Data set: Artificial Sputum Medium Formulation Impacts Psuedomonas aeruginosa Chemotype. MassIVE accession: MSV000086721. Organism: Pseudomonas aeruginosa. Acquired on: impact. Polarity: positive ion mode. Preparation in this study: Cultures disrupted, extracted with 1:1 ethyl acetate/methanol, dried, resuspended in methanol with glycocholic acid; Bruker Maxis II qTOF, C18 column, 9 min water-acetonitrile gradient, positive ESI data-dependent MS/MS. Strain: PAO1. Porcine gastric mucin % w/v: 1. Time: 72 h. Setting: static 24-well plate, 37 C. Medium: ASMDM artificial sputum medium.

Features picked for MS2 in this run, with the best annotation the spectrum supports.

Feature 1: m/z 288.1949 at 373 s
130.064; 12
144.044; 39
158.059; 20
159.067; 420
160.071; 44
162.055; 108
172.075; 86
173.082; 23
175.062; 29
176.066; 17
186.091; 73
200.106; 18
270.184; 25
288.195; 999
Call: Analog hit: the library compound | CCCCCCCCCc1c(C)c(O)c2ccccc2[n+]1[O-] | [M+H]+ | delta -14.0157 | -CH2. Likely C18H25NO2, observed as [M+H]+. Most simply one CH2 fewer (demethylated form or lower homolog), position undetermined. The formula is firmer than the structure.
Assigned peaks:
- 130.064: C9H8N+
- 144.044: C9H6NO+
- 158.059: C10H8NO+
- 159.067: C10H9NO+•
- 162.055: C9H8NO2+
- 172.075: C11H10NO+
- 186.091: C12H12NO+
- 200.106: C13H14NO+ (loss of C5H12O)
- 270.184: C18H24NO+ (loss of H2O)
- 288.195: C18H26NO2+ (precursor)

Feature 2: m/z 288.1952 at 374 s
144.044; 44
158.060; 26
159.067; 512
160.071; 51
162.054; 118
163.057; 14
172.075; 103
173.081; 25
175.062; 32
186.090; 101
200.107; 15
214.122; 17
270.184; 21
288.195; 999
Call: Ion formula C18H26NO2+; adduct and structure open.
Assigned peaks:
- 144.044: C9H6NO+
- 158.060: C10H8NO+
- 159.067: C10H9NO+•
- 162.054: C9H8NO2+
- 172.075: C11H10NO+
- 186.090: C12H12NO+
- 270.184: C18H24NO+ (loss of H2O)
- 288.195: C18H26NO2+ (precursor)

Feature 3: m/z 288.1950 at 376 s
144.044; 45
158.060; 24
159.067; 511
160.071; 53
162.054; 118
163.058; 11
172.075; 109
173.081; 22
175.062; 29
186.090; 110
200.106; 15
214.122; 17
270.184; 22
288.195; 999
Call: Ion formula C18H26NO2+; adduct and structure open. Class: Quinolines and derivatives.
Assigned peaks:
- 144.044: C9H6NO+
- 158.060: C10H8NO+
- 159.067: C10H9NO+•
- 162.054: C9H8NO2+
- 172.075: C11H10NO+
- 186.090: C12H12NO+
- 270.184: C18H24NO+ (loss of H2O)
- 288.195: C18H26NO2+ (precursor)

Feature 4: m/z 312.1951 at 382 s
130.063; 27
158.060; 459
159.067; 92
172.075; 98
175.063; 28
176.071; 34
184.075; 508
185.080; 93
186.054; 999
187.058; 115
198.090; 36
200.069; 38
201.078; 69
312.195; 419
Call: Level 4: C20H25NO2 | [M+H]+.
Assigned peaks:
- 158.060: C10H8NO+
- 172.075: C11H10NO+
- 184.075: C12H10NO+
- 186.054: C11H8NO2+
- 312.195: C20H26NO2+ (precursor)

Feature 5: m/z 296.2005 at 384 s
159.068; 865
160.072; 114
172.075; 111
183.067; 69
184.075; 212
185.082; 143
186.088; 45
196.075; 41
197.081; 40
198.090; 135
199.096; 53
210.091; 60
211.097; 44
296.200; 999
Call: Ion formula C20H26NO+; adduct and structure open.
Assigned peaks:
- 159.068: C10H9NO+•
- 172.075: C11H10NO+
- 184.075: C12H10NO+
- 185.082: C12H11NO+•
- 196.075: C13H10NO+
- 198.090: C13H12NO+ (loss of C7H14)
- 210.091: C14H12NO+ (loss of C6H14)
- 296.200: C20H26NO+ (precursor)

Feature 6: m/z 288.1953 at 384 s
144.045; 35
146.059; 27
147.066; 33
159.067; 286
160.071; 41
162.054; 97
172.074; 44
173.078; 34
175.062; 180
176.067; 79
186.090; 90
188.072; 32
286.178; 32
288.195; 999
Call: Ion formula C18H26NO2+; adduct and structure open.
Assigned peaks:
- 146.059: C9H8NO+
- 159.067: C10H9NO+•
- 162.054: C9H8NO2+
- 172.074: C11H10NO+
- 175.062: C10H9NO2+•
- 186.090: C12H12NO+
- 288.195: C18H26NO2+ (precursor)

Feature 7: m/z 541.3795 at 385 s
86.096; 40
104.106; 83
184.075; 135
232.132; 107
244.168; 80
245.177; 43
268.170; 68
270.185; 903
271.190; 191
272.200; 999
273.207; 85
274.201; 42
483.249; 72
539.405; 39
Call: Not annotated.

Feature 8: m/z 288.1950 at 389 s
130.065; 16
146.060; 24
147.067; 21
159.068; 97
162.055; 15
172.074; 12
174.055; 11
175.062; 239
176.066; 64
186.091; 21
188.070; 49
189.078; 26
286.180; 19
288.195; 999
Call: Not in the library, but it fragments like 1-Methyl-2-nonylquinolin-4(1H)-one (CCCCCCCCCc1cc(=O)c2ccccc2n1C) offset by +1.9793 = +O -CH2. Formula C18H25NO2, [M+H]+. The link is tentative.
Assigned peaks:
- 130.065: C9H8N+
- 146.060: C9H8NO+
- 159.068: C10H9NO+•
- 172.074: C11H10NO+
- 174.055: C10H8NO2+
- 175.062: C10H9NO2+•
- 186.091: C12H12NO+
- 188.070: C11H10NO2+
- 189.078: C11H11NO2+•
- 288.195: C18H26NO2+ (precursor)

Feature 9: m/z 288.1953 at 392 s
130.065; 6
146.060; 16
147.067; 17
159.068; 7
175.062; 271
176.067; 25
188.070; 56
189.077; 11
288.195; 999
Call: Ion formula C18H26NO2+; adduct and structure open.
Assigned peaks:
- 146.060: C9H8NO+
- 175.062: C10H9NO2+•
- 188.070: C11H10NO2+
- 288.195: C18H26NO2+ (precursor)

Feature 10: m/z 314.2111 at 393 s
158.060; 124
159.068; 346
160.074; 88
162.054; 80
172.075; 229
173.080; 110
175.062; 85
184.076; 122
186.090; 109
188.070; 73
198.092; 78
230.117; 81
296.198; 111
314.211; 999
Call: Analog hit: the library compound | CCCCCC=CCc1c(C)c(O)c2ccccc2[n+]1[O-] | [M+H]+ | delta +28.0313 | +C2H4. So [M+H]+ of C20H27NO2. The link is tentative.
Assigned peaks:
- 158.060: C10H8NO+
- 159.068: C10H9NO+•
- 160.074: C10H10NO+
- 162.054: C9H8NO2+
- 172.075: C11H10NO+
- 175.062: C10H9NO2+•
- 184.076: C12H10NO+
- 188.070: C11H10NO2+
- 230.117: C14H16NO2+ (loss of C6H12)
- 314.211: C20H28NO2+ (precursor)

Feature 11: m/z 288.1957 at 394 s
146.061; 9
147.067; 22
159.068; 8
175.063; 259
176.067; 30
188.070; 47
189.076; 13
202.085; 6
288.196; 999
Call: Ion formula C18H26NO2+; adduct and structure open.
Assigned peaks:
- 175.063: C10H9NO2+•
- 188.070: C11H10NO2+
- 288.196: C18H26NO2+ (precursor)

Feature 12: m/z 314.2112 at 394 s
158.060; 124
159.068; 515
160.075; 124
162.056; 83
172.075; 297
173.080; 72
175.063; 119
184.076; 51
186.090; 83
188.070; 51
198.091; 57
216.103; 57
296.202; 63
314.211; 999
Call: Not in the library, but it fragments like a known compound (CCCCCC=CCc1c(C)c(O)c2ccccc2[n+]1[O-]) offset by +28.0313 = +C2H4. Ion C20H28NO2+, neutral C20H27NO2. The scaffold is a hypothesis.
Assigned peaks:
- 158.060: C10H8NO+
- 159.068: C10H9NO+•
- 160.075: C10H10NO+
- 172.075: C11H10NO+
- 175.063: C10H9NO2+•
- 184.076: C12H10NO+
- 186.090: C12H12NO+
- 188.070: C11H10NO2+
- 198.091: C13H12NO+
- 314.211: C20H28NO2+ (precursor)

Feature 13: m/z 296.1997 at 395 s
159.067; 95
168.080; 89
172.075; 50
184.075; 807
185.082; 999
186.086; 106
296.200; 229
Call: Level 4: C20H26NO+.
Assigned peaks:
- 168.080: C12H10N+
- 172.075: C11H10NO+
- 184.075: C12H10NO+
- 185.082: C12H11NO+•
- 296.200: C20H26NO+ (precursor)

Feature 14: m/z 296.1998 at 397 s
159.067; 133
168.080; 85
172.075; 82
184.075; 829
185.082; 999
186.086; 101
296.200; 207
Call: Precursor ion composition C20H26NO+; no structure assigned.
Assigned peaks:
- 159.067: C10H9NO+•
- 168.080: C12H10N+
- 172.075: C11H10NO+
- 184.075: C12H10NO+
- 185.082: C12H11NO+•
- 296.200: C20H26NO+ (precursor)

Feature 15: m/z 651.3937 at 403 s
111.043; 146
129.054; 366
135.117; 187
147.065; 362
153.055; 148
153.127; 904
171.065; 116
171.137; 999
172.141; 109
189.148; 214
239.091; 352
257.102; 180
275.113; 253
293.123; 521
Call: Ion C32H59O13+, likely [M+H]+ of C32H58O13; structure open.
Structure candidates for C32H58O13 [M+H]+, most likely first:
- 0.49 Rha-Rha-C10-C10, CCCCCCCC(CC(=O)O)OC(=O)CC(CCCCCCC)OC1OC(C)C(O)C(O)C1OC1OC(C)C(O)C(O)C1O
- 0.08 CCCCCCCC(CC(=O)O)OC(=O)CC(CCCCCCC)OC1OC(C)C(O)C(OC2OC(C)C(O)C(O)C2O)C1O
- 0.43 not listed
Assigned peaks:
- 111.043: C6H7O2+
- 129.054: C6H9O3+
- 135.117: C10H15+
- 147.065: C6H11O4+
- 153.055: C8H9O3+
- 153.127: C10H17O+
- 171.065: C8H11O4+
- 171.137: C10H19O2+
- 189.148: C10H21O3+
- 239.091: C12H15O5+
- 257.102: C12H17O6+
- 275.113: C12H19O7+
- 293.123: C12H21O8+

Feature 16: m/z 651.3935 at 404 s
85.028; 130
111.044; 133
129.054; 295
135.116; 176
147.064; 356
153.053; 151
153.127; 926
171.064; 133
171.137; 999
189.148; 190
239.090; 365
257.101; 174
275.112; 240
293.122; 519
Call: Ion C32H59O13+, likely [M+H]+ of C32H58O13; structure open. Class: Fatty Acyls.
Structure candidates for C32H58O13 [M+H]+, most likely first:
- 0.49 Rha-Rha-C10-C10, CCCCCCCC(CC(=O)O)OC(=O)CC(CCCCCCC)OC1OC(C)C(O)C(O)C1OC1OC(C)C(O)C(O)C1O
- 0.08 CCCCCCCC(CC(=O)O)OC(=O)CC(CCCCCCC)OC1OC(C)C(O)C(OC2OC(C)C(O)C(O)C2O)C1O
- 0.43 not listed
Assigned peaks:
- 85.028: C4H5O2+
- 111.044: C6H7O2+
- 129.054: C6H9O3+
- 135.116: C10H15+
- 147.064: C6H11O4+
- 153.053: C8H9O3+
- 153.127: C10H17O+
- 171.064: C8H11O4+
- 171.137: C10H19O2+
- 189.148: C10H21O3+
- 239.090: C12H15O5+
- 257.101: C12H17O6+
- 275.112: C12H19O7+
- 293.122: C12H21O8+

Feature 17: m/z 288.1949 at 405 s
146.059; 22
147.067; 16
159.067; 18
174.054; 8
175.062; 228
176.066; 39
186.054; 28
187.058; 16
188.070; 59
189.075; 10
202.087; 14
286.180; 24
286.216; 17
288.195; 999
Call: Ion formula C18H26NO2+; adduct and structure open.
Assigned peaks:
- 146.059: C9H8NO+
- 175.062: C10H9NO2+•
- 188.070: C11H10NO2+
- 288.195: C18H26NO2+ (precursor)

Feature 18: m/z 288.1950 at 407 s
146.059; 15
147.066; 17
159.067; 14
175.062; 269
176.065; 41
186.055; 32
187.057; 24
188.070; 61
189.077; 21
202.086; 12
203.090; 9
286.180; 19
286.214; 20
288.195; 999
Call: Ion formula C18H26NO2+; adduct and structure open.
Assigned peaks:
- 146.059: C9H8NO+
- 175.062: C10H9NO2+•
- 188.070: C11H10NO2+
- 202.086: C12H12NO2+ (loss of C6H14)
- 288.195: C18H26NO2+ (precursor)

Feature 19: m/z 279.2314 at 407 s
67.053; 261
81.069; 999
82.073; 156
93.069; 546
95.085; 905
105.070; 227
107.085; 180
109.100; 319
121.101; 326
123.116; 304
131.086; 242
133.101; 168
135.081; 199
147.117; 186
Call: Ion formula C18H31O2+; adduct and structure open. Class: Fatty Acyls.
Assigned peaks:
- 81.069: C6H9+
- 93.069: C7H9+
- 95.085: C7H11+
- 105.070: C8H9+
- 107.085: C8H11+
- 109.100: C8H13+
- 121.101: C9H13+
- 123.116: C9H15+
- 133.101: C10H13+
- 147.117: C11H15+

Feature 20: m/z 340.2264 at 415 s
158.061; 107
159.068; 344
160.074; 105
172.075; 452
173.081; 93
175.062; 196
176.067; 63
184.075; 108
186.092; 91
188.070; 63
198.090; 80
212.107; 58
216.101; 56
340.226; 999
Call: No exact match. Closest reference: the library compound, CCCCCC=CCc1c(C)c(O)c2ccccc2[n+]1[O-] ([M+H]+ 286.1802), shifted by +54.0470 (+C4H6). Likely C22H29NO2, observed as [M+H]+. The formula is firmer than the structure.
Assigned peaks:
- 159.068: C10H9NO+•
- 160.074: C10H10NO+
- 172.075: C11H10NO+
- 175.062: C10H9NO2+•
- 184.075: C12H10NO+
- 188.070: C11H10NO2+
- 198.090: C13H12NO+
- 212.107: C14H14NO+
- 216.101: C13H14NO2+
- 340.226: C22H30NO2+ (precursor)

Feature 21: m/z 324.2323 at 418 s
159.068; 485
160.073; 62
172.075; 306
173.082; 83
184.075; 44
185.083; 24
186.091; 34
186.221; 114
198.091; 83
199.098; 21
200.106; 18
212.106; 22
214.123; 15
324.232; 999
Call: Tentative composition C22H30NO+.
Assigned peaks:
- 159.068: C10H9NO+•
- 172.075: C11H10NO+
- 184.075: C12H10NO+
- 186.091: C12H12NO+
- 198.091: C13H12NO+
- 212.106: C14H14NO+
- 324.232: C22H30NO+ (precursor)

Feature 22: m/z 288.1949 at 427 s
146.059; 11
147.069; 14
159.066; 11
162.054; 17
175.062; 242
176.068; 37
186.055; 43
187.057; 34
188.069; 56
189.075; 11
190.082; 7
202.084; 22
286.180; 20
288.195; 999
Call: Ion formula C18H26NO2+; adduct and structure open.
Assigned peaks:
- 146.059: C9H8NO+
- 162.054: C9H8NO2+
- 175.062: C10H9NO2+•
- 188.069: C11H10NO2+
- 288.195: C18H26NO2+ (precursor)

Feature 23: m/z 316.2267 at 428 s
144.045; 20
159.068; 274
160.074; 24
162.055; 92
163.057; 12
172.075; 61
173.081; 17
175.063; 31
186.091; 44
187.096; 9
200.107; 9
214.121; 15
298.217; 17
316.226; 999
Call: Ion C20H30NO2+, likely [M+H]+ of C20H29NO2; structure open.
Structure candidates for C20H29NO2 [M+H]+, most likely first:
- 0.13 CCCCCCCCCCCc1cc(O)c2ccccc2[n+]1[O-] (in silico)
- 0.87 not listed
Assigned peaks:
- 144.045: C9H6NO+
- 159.068: C10H9NO+•
- 162.055: C9H8NO2+
- 172.075: C11H10NO+
- 186.091: C12H12NO+
- 214.121: C14H16NO+
- 316.226: C20H30NO2+ (precursor)

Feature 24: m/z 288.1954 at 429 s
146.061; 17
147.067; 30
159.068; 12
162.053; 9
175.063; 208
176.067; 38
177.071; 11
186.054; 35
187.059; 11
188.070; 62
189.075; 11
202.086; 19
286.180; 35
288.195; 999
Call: Ion formula C18H26NO2+; adduct and structure open.
Assigned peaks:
- 147.067: C9H9NO+•
- 175.063: C10H9NO2+•
- 188.070: C11H10NO2+
- 202.086: C12H12NO2+ (loss of C6H14)
- 288.195: C18H26NO2+ (precursor)

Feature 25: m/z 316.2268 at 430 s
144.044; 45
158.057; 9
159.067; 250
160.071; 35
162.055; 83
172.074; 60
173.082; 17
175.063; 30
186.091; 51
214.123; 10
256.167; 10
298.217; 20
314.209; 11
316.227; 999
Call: Ion C20H30NO2+, likely [M+H]+ of C20H29NO2; structure open.
Structure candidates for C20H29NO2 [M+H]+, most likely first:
- 0.47 1-hydroxy-2-undecylquinolin-4-one, CCCCCCCCCCCc1cc(=O)c2ccccc2n1O
- 0.53 not listed
Assigned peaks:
- 144.044: C9H6NO+
- 159.067: C10H9NO+•
- 162.055: C9H8NO2+
- 172.074: C11H10NO+
- 186.091: C12H12NO+
- 214.123: C14H16NO+
- 316.227: C20H30NO2+ (precursor)

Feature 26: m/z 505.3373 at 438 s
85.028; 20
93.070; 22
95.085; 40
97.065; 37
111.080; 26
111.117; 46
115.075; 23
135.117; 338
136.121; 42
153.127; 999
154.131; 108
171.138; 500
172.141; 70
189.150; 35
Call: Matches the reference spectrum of Rha-C10-C10. Formula C26H48O9, ion [M+H]+, structure CCCCCCCC(CC(=O)O)OC(=O)CC(CCCCCCC)OC1OC(C)C(O)C(O)C1O. Stereochemistry is not determined.
Assigned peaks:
- 85.028: C4H5O2+
- 93.070: C7H9+
- 95.085: C7H11+
- 97.065: C6H9O+
- 111.080: C7H11O+
- 111.117: C8H15+
- 115.075: C6H11O2+
- 135.117: C10H15+
- 153.127: C10H17O+
- 171.138: C10H19O2+

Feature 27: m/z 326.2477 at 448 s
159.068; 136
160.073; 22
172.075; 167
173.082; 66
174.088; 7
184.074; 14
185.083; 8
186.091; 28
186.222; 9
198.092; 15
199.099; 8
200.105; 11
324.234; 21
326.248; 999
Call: Ion C22H32NO+, likely [M+H]+ of C22H31NO; structure open.
Structure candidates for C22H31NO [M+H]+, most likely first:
- 0.30 2-[(E)-tridec-4-enyl]-1H-quinolin-4-one, CCCCCCCCC=CCCCc1cc(=O)c2ccccc2[nH]1
- 0.70 not listed
Assigned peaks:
- 159.068: C10H9NO+•
- 172.075: C11H10NO+
- 184.074: C12H10NO+
- 186.091: C12H12NO+
- 326.248: C22H32NO+ (precursor)

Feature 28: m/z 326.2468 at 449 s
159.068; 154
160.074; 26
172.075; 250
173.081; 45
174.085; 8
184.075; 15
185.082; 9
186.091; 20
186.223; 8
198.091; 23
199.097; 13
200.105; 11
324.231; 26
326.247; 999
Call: Ion C22H32NO+, likely [M+H]+ of C22H31NO; structure open. Class: Quinolines and derivatives.
Structure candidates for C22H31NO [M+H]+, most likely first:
- 0.30 2-[(E)-tridec-4-enyl]-1H-quinolin-4-one, CCCCCCCCC=CCCCc1cc(=O)c2ccccc2[nH]1
- 0.70 not listed
Assigned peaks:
- 159.068: C10H9NO+•
- 172.075: C11H10NO+
- 184.075: C12H10NO+
- 186.091: C12H12NO+
- 198.091: C13H12NO+
- 200.105: C13H14NO+
- 326.247: C22H32NO+ (precursor)

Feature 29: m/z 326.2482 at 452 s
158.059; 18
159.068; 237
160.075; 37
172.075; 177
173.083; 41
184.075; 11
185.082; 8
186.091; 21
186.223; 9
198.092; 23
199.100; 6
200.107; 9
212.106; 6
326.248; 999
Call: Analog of 2-Nonylquinolin-4(1h)-One (CCCCCCCCCc1cc(=O)c2ccccc2[nH]1); mass difference +54.0470, +C4H6. Likely C22H31NO, observed as [M+H]+.
Assigned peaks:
- 158.059: C10H8NO+
- 159.068: C10H9NO+•
- 160.075: C10H10NO+
- 172.075: C11H10NO+
- 173.083: C11H11NO+•
- 186.091: C12H12NO+
- 200.107: C13H14NO+
- 212.106: C14H14NO+
- 326.248: C22H32NO+ (precursor)

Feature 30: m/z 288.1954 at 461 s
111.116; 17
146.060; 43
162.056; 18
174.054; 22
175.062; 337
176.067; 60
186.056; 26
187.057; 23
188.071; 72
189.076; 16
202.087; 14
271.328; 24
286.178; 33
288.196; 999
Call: Ion formula C18H26NO2+; adduct and structure open. Class: Quinolines and derivatives.
Assigned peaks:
- 111.116: C8H15+
- 146.060: C9H8NO+
- 174.054: C10H8NO2+
- 175.062: C10H9NO2+•
- 188.071: C11H10NO2+
- 288.196: C18H26NO2+ (precursor)

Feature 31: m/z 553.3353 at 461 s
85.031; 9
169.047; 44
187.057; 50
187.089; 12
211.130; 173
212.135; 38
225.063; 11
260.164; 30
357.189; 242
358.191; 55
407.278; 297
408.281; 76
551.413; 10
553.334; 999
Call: Ion C28H50NaO9+, likely [M+Na]+ of C28H50O9; structure open.
Structure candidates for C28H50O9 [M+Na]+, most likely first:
- 0.12 CCCCCCC=CCC(CC(=O)OC(CCCCCCC)CC(=O)O)OC1OC(C)C(O)C(O)C1O
- 0.11 CCCCCCCC=CC(CC(=O)O)OC(=O)CC(CCCCCCC)OC1OC(C)C(O)C(O)C1O (in silico)
- 0.77 not listed
Assigned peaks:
- 169.047: C6H10NaO4+
- 187.057: C6H12NaO5+
- 211.130: C10H20NaO3+
- 357.189: C18H29O7+
- 407.278: C24H39O5+
- 553.334: C28H50NaO9+ (precursor)

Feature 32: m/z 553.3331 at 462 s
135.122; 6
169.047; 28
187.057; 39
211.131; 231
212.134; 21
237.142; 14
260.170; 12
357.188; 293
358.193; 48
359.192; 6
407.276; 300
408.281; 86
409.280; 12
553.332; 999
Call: Ion C28H50NaO9+, likely [M+Na]+ of C28H50O9; structure open. Class: Fatty Acyls.
Structure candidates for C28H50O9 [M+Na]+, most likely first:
- 0.12 CCCCCCC=CCC(CC(=O)OC(CCCCCCC)CC(=O)O)OC1OC(C)C(O)C(O)C1O
- 0.11 CCCCCCCC=CC(CC(=O)O)OC(=O)CC(CCCCCCC)OC1OC(C)C(O)C(O)C1O (in silico)
- 0.77 not listed
Assigned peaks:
- 169.047: C6H10NaO4+
- 187.057: C6H12NaO5+
- 211.131: C10H20NaO3+
- 407.276: C22H40NaO5+
- 553.332: C28H50NaO9+ (precursor)

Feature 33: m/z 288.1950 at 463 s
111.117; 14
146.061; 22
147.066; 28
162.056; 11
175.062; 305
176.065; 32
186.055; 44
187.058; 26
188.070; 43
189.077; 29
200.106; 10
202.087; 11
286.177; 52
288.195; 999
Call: Ion formula C18H26NO2+; adduct and structure open.
Assigned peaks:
- 111.117: C8H15+
- 175.062: C10H9NO2+•
- 188.070: C11H10NO2+
- 288.195: C18H26NO2+ (precursor)
